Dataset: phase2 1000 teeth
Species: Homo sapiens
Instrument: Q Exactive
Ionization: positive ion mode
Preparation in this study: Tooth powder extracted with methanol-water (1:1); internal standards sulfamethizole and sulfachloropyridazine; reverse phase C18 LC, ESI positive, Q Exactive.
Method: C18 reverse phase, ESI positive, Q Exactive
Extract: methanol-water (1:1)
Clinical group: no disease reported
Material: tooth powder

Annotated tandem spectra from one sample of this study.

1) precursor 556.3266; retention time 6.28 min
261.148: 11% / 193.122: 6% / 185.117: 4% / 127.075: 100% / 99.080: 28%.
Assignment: C32H46NO7+; most likely C32H42O7 as [M+NH4]+. No structure assigned. Confidence 0.98.
Possible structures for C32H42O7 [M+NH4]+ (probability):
- C=C(C)C(=O)OC(C)COc1ccc(C(C)(C)c2ccc(OCC(C)OCC(C)OC(=O)C(=C)C)cc2)cc1 (in silico) 0.16
- other 0.84
Peak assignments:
- 99.080 C6H11O+
- 127.075 C7H11O2+
- 185.117 C10H17O3+
- 193.122 C12H17O2+
- 261.148 C16H21O3+

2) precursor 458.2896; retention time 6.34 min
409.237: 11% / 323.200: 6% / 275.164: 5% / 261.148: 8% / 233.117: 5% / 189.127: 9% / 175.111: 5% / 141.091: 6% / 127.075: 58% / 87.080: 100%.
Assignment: Best ion formula, uncertain: C27H40NO5+. Confidence 0.80.
Peak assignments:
- 87.080 C5H11O+
- 127.075 C7H11O2+
- 141.091 C8H13O2+
- 175.111 C12H15O+
- 189.127 C13H17O+
- 233.117 C14H17O3+
- 261.148 C16H21O3+
- 275.164 C17H23O3+
- 323.200 C22H27O2+
- 409.237 C26H33O4+

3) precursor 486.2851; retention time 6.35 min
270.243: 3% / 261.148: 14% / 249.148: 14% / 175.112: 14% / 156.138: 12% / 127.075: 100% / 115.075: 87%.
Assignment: C28H40NO6+; most likely C28H36O6 as [M+NH4]+. No structure assigned. Confidence 0.99.
Possible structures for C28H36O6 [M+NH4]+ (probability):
- C=C(C)C(=O)OC(C)COc1ccc(C(C)(C)c2ccc(OCC(C)OC(=O)CC)cc2)cc1 (in silico) 0.16
- other 0.84
Peak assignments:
- 115.075 C6H11O2+
- 127.075 C7H11O2+
- 156.138 C9H18NO+
- 175.112 C12H15O+
- 249.148 C15H21O3+
- 261.148 C16H21O3+

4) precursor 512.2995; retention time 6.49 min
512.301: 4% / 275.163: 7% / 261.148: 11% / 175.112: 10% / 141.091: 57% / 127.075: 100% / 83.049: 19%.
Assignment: Composition C30H42NO6+; not identified further. Class: Benzene and substituted derivatives. Confidence 1.00.
Peak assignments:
- 83.049 C5H7O+
- 127.075 C7H11O2+
- 141.091 C8H13O2+
- 175.112 C12H15O+
- 261.148 C16H21O3+
- 275.163 C17H23O3+
- 512.301 precursor

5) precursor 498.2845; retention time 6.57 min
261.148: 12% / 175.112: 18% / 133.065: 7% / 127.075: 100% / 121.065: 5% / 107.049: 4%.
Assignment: Composition C29H40NO6+; not identified further. Confidence 1.00.
Peak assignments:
- 107.049 C7H7O+
- 121.065 C8H9O+
- 127.075 C7H11O2+
- 133.065 C9H9O+
- 175.112 C12H15O+
- 261.148 C16H21O3+

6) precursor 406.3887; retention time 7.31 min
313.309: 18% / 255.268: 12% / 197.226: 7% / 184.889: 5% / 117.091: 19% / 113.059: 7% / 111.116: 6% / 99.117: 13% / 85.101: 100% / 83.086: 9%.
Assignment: C23H52NO4+; most likely C23H48O4 as [M+NH4]+. No structure assigned. Confidence 0.95.
Possible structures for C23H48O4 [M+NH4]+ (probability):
- CCCCCCCCCCCCCCOCC(C)OCC(C)OCC(C)O 0.23
- 2-[2-(2-tetradecoxypropoxy)propoxy]propan-1-ol, CCCCCCCCCCCCCCOC(C)COC(C)COC(C)CO 0.03
- other 0.74
Peak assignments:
- 83.086 C6H11+
- 85.101 C6H13+
- 99.117 C7H15+
- 111.116 C8H15+
- 113.059 C6H9O2+
- 117.091 C6H13O2+
- 197.226 C14H29+
- 313.309 C20H41O2+

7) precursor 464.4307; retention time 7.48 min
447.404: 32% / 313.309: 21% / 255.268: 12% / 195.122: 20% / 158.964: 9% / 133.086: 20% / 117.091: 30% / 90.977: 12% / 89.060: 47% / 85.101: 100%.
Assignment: C26H58NO5+; most likely C26H54O5 as [M+NH4]+. No structure assigned. Class: Organooxygen compounds. Confidence 0.96.
Possible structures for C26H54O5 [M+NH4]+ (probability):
- CCCCCCCCCCCCCCOCC(C)OCC(C)OCC(C)OCC(C)O (in silico) 0.19
- other 0.81
Peak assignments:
- 85.101 C6H13+
- 117.091 C6H13O2+
- 195.122 C8H19O5+
- 255.268 C17H35O+
- 447.404 C26H55O5+
